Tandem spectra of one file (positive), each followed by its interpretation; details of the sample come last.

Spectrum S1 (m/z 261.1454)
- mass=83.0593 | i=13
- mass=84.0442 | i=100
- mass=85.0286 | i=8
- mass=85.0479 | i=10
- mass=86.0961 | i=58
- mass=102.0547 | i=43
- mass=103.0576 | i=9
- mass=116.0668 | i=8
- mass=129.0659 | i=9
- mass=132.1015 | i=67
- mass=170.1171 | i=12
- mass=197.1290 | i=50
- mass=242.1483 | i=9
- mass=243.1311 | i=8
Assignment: C11H21N2O5+; most likely C11H20N2O5 as [M+H]+. No structure assigned. Class: Carboxylic acids and derivatives. Eluted at 43 s.
Possible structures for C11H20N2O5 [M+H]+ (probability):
- Glu-Leu, CC(C)CC(NC(=O)C(N)CCC(=O)O)C(=O)O (50%)
- glutamylisoleucine, CCC(C)C(NC(=O)C(N)CCC(=O)O)C(=O)O (4%)
- not listed (46%)
Peak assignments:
- 83.0593 C4H7N2+
- 84.0442 C4H6NO+
- 85.0286 C4H5O2+
- 86.0961 C5H12N+
- 102.0547 C4H8NO2+
- 129.0659 C5H9N2O2+
- 132.1015 C6H14NO2+
- 170.1171 C9H16NO2+ loss of C2H5NO3
- 197.1290 C10H17N2O2+ loss of CH2O2 + H2O

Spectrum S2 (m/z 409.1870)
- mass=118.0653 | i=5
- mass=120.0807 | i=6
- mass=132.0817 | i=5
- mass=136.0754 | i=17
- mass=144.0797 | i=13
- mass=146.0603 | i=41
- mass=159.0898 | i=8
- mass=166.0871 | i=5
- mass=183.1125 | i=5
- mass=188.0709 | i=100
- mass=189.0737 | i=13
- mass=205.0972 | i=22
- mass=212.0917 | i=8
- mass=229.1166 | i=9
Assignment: Composition C22H25N4O4+; not identified further. Eluted at 56 s.
Possible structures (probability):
- Tryptophan, NC(Cc1c[nH]c2ccccc12)C(=O)O as [2M+H]+ (30%)
- NCC(=O)NC(Cc1ccccc1)C(=O)NC(Cc1c[nH]c2ccccc12)C(=O)O as [M+H]+ (8%)
- not listed (62%)
Peak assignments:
- 118.0653 C8H8N+
- 120.0807 C8H10N+
- 132.0817 C9H10N+
- 136.0754 C8H10NO+
- 144.0797 C10H10N+
- 146.0603 C9H8NO+
- 166.0871 C9H12NO2+
- 183.1125 C9H15N2O2+
- 188.0709 C11H10NO2+
- 205.0972 C11H13N2O2+
- 212.0917 C10H14NO4+
- 229.1166 C10H17N2O4+

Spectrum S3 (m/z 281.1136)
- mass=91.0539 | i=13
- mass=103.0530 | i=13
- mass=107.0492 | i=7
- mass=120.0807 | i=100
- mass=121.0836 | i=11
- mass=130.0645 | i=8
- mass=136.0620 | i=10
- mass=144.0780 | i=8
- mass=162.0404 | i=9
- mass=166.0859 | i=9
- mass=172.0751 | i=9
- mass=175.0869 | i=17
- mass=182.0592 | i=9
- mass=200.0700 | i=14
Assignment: [M+H]+ of C13H16N2O5: Asp-Phe, NC(CC(=O)O)C(=O)NC(Cc1ccccc1)C(=O)O, or an isomer much like it. Class: Carboxylic acids and derivatives. Eluted at 59 s.
Possible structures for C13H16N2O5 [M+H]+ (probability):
- Asp-Phe, NC(CC(=O)O)C(=O)NC(Cc1ccccc1)C(=O)O (94%)
- not listed (6%)
Peak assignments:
- 91.0539 C7H7+
- 103.0530 C8H7+
- 107.0492 C7H7O+
- 120.0807 C8H10N+
- 130.0645 C9H8N+
- 162.0404 C5H8NO5+
- 166.0859 C9H12NO2+
- 172.0751 C11H10NO+
- 175.0869 C10H11N2O+
- 182.0592 C12H8NO+ loss of CH9NO4
- 200.0700 C12H10NO2+ loss of CH7NO3

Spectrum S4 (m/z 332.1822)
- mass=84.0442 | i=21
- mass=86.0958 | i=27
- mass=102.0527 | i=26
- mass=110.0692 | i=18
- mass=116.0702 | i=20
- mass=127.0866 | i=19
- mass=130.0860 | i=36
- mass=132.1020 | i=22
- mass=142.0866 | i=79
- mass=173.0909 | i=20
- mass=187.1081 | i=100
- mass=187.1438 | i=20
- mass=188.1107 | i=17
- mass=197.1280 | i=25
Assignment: C14H26N3O6+; most likely C14H25N3O6 as [M+H]+. No structure assigned. Eluted at 60 s.
Possible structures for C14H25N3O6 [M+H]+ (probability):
- Glu-Ala-Ile, CCC(C)C(NC(=O)C(C)NC(=O)C(N)CCC(=O)O)C(=O)O (8%)
- Glu-Ala-Leu, CC(C)CC(NC(=O)C(C)NC(=O)C(N)CCC(=O)O)C(=O)O (3%)
- not listed (89%)
Peak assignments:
- 84.0442 C4H6NO+
- 86.0958 C5H12N+
- 116.0702 C5H10NO2+
- 127.0866 C6H11N2O+
- 130.0860 C6H12NO2+
- 132.1020 C6H14NO2+
- 142.0866 C7H12NO2+
- 173.0909 C7H13N2O3+
- 187.1081 C8H15N2O3+
- 187.1438 C9H19N2O2+
- 197.1280 C10H17N2O2+

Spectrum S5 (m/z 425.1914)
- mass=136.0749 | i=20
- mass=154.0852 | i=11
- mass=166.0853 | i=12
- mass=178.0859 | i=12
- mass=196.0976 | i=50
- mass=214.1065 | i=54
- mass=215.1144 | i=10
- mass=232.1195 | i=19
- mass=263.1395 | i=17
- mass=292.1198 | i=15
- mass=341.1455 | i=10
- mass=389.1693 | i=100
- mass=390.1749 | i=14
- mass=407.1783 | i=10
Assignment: C20H29N2O8+; most likely C20H28N2O8 as [M+H]+. No structure assigned. Class: Carboxylic acids and derivatives. Eluted at 74 s.
Possible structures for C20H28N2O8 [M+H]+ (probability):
- O=C(O)C(Cc1ccccc1)NC(=O)C1CCCN1CC(=O)C(O)C(O)C(O)CO (in silico) (18%)
- O=C(O)C(Cc1ccccc1)NC(=O)C1CCCN1CC1(O)OC(CO)C(O)C1O (in silico) (6%)
- not listed (76%)
Peak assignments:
- 136.0749 C8H10NO+
- 154.0852 C8H12NO2+
- 166.0853 C9H12NO2+
- 178.0859 C10H12NO2+
- 196.0976 C10H14NO3+
- 214.1065 C10H16NO4+
- 232.1195 C10H18NO5+
- 263.1395 C14H19N2O3+
- 292.1198 C15H18NO5+
- 389.1693 C20H25N2O6+ loss of 2 H2O
- 407.1783 C20H27N2O7+ loss of H2O

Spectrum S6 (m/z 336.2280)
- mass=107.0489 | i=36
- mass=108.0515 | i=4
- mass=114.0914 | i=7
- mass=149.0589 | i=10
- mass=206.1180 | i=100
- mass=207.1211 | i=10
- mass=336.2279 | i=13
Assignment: C18H30N3O3+; most likely C18H29N3O3 as [M+H]+. No structure assigned. Class: Phenols. Eluted at 88 s.
Possible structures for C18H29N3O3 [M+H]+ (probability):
- CC(=O)NCCCCNCCCNC(=O)CCc1ccc(O)cc1 (in silico) (22%)
- not listed (78%)
Peak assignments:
- 107.0489 C7H7O+
- 114.0914 C6H12NO+
- 149.0589 C9H9O2+
- 206.1180 C12H16NO2+
- 336.2279 C18H30N3O3+ (precursor)

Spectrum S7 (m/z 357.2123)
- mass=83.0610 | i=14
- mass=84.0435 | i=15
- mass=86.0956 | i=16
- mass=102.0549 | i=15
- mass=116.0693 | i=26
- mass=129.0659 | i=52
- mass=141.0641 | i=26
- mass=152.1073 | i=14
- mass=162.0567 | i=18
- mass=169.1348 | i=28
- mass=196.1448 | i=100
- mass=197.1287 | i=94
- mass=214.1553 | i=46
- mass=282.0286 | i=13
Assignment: C16H29N4O5+; most likely C16H28N4O5 as [M+H]+. No structure assigned. Class: Carboxylic acids and derivatives. Eluted at 106 s.
Possible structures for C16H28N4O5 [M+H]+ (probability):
- Gln-Leu-Pro, CC(C)CC(NC(=O)C(N)CCC(N)=O)C(=O)N1CCCC1C(=O)O (46%)
- Gln-Ile-Pro, CCC(C)C(NC(=O)C(N)CCC(N)=O)C(=O)N1CCCC1C(=O)O (12%)
- not listed (42%)
Peak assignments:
- 83.0610 C4H7N2+
- 84.0435 C4H6NO+
- 86.0956 C5H12N+
- 102.0549 C4H8NO2+
- 129.0659 C5H9N2O2+
- 152.1073 C9H14NO+
- 169.1348 C9H17N2O+
- 196.1448 C10H18N3O+
- 197.1287 C10H17N2O2+
- 214.1553 C10H20N3O2+

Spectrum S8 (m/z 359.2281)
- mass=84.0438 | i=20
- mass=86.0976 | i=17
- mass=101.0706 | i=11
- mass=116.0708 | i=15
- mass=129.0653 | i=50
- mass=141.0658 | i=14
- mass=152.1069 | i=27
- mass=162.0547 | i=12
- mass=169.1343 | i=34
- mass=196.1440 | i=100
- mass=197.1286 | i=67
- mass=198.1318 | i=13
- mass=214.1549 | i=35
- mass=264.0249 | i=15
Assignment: C16H31N4O5+; most likely C16H30N4O5 as [M+H]+. No structure assigned. Eluted at 108 s.
Possible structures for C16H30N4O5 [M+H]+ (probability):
- Gln-Leu-Val, CC(C)CC(NC(=O)C(N)CCC(N)=O)C(=O)NC(C(=O)O)C(C)C (14%)
- Gln-Ile-Val, CCC(C)C(NC(=O)C(N)CCC(N)=O)C(=O)NC(C(=O)O)C(C)C (4%)
- not listed (82%)
Peak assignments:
- 84.0438 C4H6NO+
- 86.0976 C5H12N+
- 101.0706 C4H9N2O+
- 116.0708 C5H10NO2+
- 129.0653 C5H9N2O2+
- 141.0658 C6H9N2O2+
- 152.1069 C9H14NO+
- 162.0547 C9H8NO2+
- 169.1343 C9H17N2O+
- 196.1440 C10H18N3O+
- 197.1286 C10H17N2O2+
- 214.1549 C10H20N3O2+

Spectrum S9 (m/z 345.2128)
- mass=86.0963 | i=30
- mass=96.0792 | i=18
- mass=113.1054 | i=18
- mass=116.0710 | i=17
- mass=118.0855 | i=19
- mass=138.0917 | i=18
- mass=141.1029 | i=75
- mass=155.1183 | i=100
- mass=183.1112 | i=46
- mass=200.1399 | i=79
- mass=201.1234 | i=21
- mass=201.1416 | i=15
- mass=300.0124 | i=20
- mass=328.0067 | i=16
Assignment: C15H29N4O5+; most likely C15H28N4O5 as [M+H]+. No structure assigned. Eluted at 119 s.
Possible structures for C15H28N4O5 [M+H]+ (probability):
- Asn-Leu-Val, CC(C)CC(NC(=O)C(N)CC(N)=O)C(=O)NC(C(=O)O)C(C)C (15%)
- Asn-Ile-Val, CCC(C)C(NC(=O)C(N)CC(N)=O)C(=O)NC(C(=O)O)C(C)C (11%)
- not listed (74%)
Peak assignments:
- 86.0963 C5H12N+
- 116.0710 C5H10NO2+
- 118.0855 C5H12NO2+
- 138.0917 C8H12NO+
- 141.1029 C7H13N2O+
- 155.1183 C8H15N2O+
- 200.1399 C9H18N3O2+
- 201.1234 C9H17N2O3+

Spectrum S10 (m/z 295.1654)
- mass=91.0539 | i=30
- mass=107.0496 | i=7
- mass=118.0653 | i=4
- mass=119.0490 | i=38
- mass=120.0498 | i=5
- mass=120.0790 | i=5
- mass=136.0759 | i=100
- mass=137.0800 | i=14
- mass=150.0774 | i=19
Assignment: [M+H]+ of C15H22N2O4: H-Tyr-Leu-OH, CC(C)CC(NC(=O)C(N)Cc1ccc(O)cc1)C(=O)O, or an isomer much like it. Class: Carboxylic acids and derivatives. Eluted at 122 s.
Possible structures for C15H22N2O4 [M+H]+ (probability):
- H-Tyr-Leu-OH, CC(C)CC(NC(=O)C(N)Cc1ccc(O)cc1)C(=O)O (39%)
- H-Tyr-Ile-OH, CCC(C)C(NC(=O)C(N)Cc1ccc(O)cc1)C(=O)O (9%)
- not listed (52%)
Peak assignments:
- 91.0539 C7H7+
- 107.0496 C7H7O+
- 118.0653 C8H8N+
- 119.0490 C8H7O+
- 136.0759 C8H10NO+

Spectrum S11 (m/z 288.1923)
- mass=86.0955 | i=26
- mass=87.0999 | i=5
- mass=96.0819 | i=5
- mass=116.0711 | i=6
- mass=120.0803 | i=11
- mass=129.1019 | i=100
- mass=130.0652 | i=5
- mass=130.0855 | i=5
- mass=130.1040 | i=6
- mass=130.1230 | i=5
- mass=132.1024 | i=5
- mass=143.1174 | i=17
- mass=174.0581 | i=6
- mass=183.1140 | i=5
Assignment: C13H26N3O4+; most likely C13H25N3O4 as [M+H]+. No structure assigned. Eluted at 143 s.
Possible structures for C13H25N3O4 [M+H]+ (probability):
- Gly-Val-Leu, CC(C)CC(NC(=O)C(NC(=O)CN)C(C)C)C(=O)O (7%)
- Gly-Val-Ile, CCC(C)C(NC(=O)C(NC(=O)CN)C(C)C)C(=O)O (7%)
- Gly-Ile-Val, CCC(C)C(NC(=O)CN)C(=O)NC(C(=O)O)C(C)C (3%)
- not listed (83%)
Peak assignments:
- 86.0955 C5H12N+
- 96.0819 C6H10N+
- 116.0711 C5H10NO2+
- 120.0803 C8H10N+
- 129.1019 C6H13N2O+
- 130.0652 C9H8N+
- 130.0855 C6H12NO2+
- 130.1230 C7H16NO+
- 132.1024 C6H14NO2+
- 143.1174 C7H15N2O+
- 183.1140 C9H15N2O2+

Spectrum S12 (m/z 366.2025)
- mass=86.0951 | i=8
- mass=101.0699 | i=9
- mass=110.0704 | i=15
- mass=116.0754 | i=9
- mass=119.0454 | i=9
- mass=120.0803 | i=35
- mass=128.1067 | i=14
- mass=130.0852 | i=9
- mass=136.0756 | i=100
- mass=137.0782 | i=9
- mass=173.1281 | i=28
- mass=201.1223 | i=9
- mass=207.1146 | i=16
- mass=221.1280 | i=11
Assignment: C18H28N3O5+; most likely C18H27N3O5 as [M+H]+. No structure assigned. Eluted at 167 s.
Peak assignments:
- 86.0951 C5H12N+
- 101.0699 C4H9N2O+
- 110.0704 C5H8N3+
- 119.0454 C3H7N2O3+
- 120.0803 C8H10N+
- 128.1067 C7H14NO+
- 130.0852 C6H12NO2+
- 136.0756 C8H10NO+
- 173.1281 C8H17N2O2+
- 201.1223 C9H17N2O3+
- 221.1280 C12H17N2O2+

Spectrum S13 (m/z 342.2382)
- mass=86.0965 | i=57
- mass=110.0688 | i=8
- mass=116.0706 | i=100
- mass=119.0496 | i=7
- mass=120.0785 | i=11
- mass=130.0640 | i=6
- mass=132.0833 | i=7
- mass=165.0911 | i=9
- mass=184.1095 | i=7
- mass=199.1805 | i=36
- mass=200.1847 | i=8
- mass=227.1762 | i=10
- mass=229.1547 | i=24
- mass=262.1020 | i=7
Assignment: C17H32N3O4+; most likely C17H31N3O4 as [M+H]+. No structure assigned. Eluted at 167 s.
Possible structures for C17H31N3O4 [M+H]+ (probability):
- Ile-Ile-Pro, CCC(C)C(N)C(=O)NC(C(=O)N1CCCC1C(=O)O)C(C)CC (6%)
- Ile-Leu-Pro, CCC(C)C(N)C(=O)NC(CC(C)C)C(=O)N1CCCC1C(=O)O (4%)
- not listed (90%)
Peak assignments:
- 86.0965 C5H12N+
- 116.0706 C5H10NO2+
- 119.0496 C8H7O+
- 130.0640 C9H8N+
- 165.0911 C10H13O2+
- 199.1805 C11H23N2O+
- 227.1762 C12H23N2O2+
- 229.1547 C11H21N2O3+

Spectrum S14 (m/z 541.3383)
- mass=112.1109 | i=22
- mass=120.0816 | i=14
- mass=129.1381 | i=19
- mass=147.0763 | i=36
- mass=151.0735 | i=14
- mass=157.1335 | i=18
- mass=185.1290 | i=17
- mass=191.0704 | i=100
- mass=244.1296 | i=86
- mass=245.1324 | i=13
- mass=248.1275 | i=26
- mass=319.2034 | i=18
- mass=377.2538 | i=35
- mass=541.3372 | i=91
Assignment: C30H45N4O5+; most likely C30H44N4O5 as [M+H]+. No structure assigned. Eluted at 176 s.
Peak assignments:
- 112.1109 C7H14N+
- 120.0816 C8H10N+
- 129.1381 C7H17N2+
- 147.0763 C5H11N2O3+
- 157.1335 C8H17N2O+
- 185.1290 C9H17N2O2+
- 191.0704 C11H11O3+
- 244.1296 C10H18N3O4+
- 248.1275 C14H18NO3+
- 377.2538 C20H33N4O3+
- 541.3372 C30H45N4O5+ (precursor)

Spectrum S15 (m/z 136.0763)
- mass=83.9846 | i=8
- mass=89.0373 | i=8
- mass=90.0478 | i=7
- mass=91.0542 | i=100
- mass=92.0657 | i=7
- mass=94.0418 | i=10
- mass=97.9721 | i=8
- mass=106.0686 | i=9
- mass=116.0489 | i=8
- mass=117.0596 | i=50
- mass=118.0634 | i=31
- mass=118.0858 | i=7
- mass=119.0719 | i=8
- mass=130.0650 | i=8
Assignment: Composition C8H10NO+; not identified further. Eluted at 205 s.
Peak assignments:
- 89.0373 C7H5+ loss of CH5NO
- 91.0542 C7H7+ loss of CH3NO

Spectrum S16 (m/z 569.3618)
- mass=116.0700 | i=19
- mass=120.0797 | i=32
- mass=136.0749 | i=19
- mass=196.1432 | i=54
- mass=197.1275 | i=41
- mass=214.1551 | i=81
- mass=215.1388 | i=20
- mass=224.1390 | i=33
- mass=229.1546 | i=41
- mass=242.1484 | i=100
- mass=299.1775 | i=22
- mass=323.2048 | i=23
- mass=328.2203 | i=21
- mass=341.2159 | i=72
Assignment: C27H49N6O7+; most likely C27H48N6O7 as [M+H]+. No structure assigned. Eluted at 218 s.
Peak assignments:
- 116.0700 C5H10NO2+
- 120.0797 C8H10N+
- 136.0749 C8H10NO+
- 197.1275 C10H17N2O2+
- 214.1551 C10H20N3O2+
- 215.1388 C10H19N2O3+
- 224.1390 C11H18N3O2+
- 229.1546 C11H21N2O3+

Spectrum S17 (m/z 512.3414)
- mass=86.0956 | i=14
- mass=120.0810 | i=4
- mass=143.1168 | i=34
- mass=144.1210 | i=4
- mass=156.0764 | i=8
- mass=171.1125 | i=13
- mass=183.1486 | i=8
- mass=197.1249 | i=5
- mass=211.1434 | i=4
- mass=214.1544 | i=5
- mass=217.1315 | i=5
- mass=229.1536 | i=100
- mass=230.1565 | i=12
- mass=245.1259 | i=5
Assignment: C25H46N5O6+; most likely C25H45N5O6 as [M+H]+. No structure assigned. Eluted at 239 s.
Peak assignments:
- 86.0956 C5H12N+
- 120.0810 C8H10N+
- 156.0764 C6H10N3O2+
- 171.1125 C8H15N2O2+
- 183.1486 C10H19N2O+
- 197.1249 C5H17N4O4+
- 211.1434 C11H19N2O2+
- 214.1544 C10H20N3O2+
- 229.1536 C11H21N2O3+

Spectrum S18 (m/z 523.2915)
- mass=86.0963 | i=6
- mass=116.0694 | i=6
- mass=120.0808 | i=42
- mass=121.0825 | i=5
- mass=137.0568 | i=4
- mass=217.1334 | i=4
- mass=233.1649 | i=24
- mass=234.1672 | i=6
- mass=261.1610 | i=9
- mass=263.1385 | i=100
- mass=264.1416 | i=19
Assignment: C29H39N4O5+; most likely C29H38N4O5 as [M+H]+. No structure assigned. Eluted at 244 s.
Possible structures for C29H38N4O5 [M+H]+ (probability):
- CCC(C)C(NC(=O)C(N)Cc1ccccc1)C(=O)N1CCCC1C(=O)NC(Cc1ccccc1)C(=O)O (in silico) (10%)
- CC(C)CC(NC(=O)C(N)Cc1ccccc1)C(=O)N1CCCC1C(=O)NC(Cc1ccccc1)C(=O)O (in silico) (9%)
- not listed (81%)
Peak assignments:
- 86.0963 C5H12N+
- 120.0808 C8H10N+
- 137.0568 C3H9N2O4+
- 217.1334 C13H17N2O+
- 233.1649 C14H21N2O+
- 261.1610 C15H21N2O2+
- 263.1385 C14H19N2O3+

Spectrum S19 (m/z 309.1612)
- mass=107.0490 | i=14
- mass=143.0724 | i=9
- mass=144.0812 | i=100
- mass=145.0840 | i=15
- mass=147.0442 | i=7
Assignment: C19H21N2O2+; most likely C19H20N2O2 as [M+H]+. No structure assigned. Class: Indoles and derivatives. Eluted at 269 s.
Possible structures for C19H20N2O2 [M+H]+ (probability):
- 3-(4-hydroxyphenyl)-N-[2-(1H-indol-3-yl)ethyl]propanamide, O=C(CCc1ccc(O)cc1)NCCc1c[nH]c2ccccc12 (in silico) (17%)
- not listed (83%)
Peak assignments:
- 107.0490 C7H7O+
- 144.0812 C10H10N+
- 147.0442 C9H7O2+

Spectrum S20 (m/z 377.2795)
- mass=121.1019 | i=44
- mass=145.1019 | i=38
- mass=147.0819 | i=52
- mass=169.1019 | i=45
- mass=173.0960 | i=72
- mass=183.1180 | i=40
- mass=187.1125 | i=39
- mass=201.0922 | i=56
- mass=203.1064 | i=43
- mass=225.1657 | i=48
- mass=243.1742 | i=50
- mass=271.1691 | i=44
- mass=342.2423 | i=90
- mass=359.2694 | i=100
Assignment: Best ion formula, uncertain: C22H37N2O3+. Eluted at 276 s.
Peak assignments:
- 121.1019 C9H13+
- 145.1019 C11H13+
- 169.1019 C13H13+
- 173.0960 C12H13O+
- 183.1180 C14H15+
- 187.1125 C13H15O+
- 201.0922 C13H13O2+
- 203.1064 C13H15O2+
- 243.1742 C17H23O+
- 342.2423 C22H32NO2+ loss of H2O + NH3
- 359.2694 C22H35N2O2+ loss of H2O

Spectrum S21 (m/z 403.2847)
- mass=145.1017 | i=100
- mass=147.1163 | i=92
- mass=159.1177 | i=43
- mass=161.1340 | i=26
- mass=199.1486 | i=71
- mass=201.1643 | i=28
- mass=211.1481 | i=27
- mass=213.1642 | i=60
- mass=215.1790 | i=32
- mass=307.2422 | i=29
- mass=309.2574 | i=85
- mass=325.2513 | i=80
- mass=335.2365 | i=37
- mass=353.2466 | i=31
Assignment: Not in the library, but it fragments like methyl (3alpha)-3-hydroxy-12-oxocholan-24-oate (COC(=O)CCC(C)C1CCC2C3CCC4CC(O)CCC4(C)C3CC(=O)C12C) offset by -2.0157 = -H2. Ion C25H39O4+, neutral C25H38O4. The formula is firmer than the structure. Eluted at 408 s.
Peak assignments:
- 145.1017 C11H13+
- 147.1163 C11H15+
- 159.1177 C12H15+
- 199.1486 C15H19+
- 201.1643 C15H21+
- 211.1481 C16H19+
- 213.1642 C16H21+
- 215.1790 C16H23+
- 307.2422 C23H31+ loss of C2H8O4
- 309.2574 C23H33+ loss of C2H6O4
- 325.2513 C23H33O+ loss of C2H6O3
- 335.2365 C24H31O+ loss of CH8O3
- 353.2466 C24H33O2+ loss of CH6O2

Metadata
Source: Mus musculus
Acquired on: maXis
Study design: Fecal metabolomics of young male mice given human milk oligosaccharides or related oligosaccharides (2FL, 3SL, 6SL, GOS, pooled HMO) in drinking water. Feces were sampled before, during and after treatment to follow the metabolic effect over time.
Sample metadata: treatment: pHMO in drinking water; method: C18 reverse phase, positive ESI LC-MS/MS; time: day after treatment: d14; material: feces; treatment stage: Post-treatment
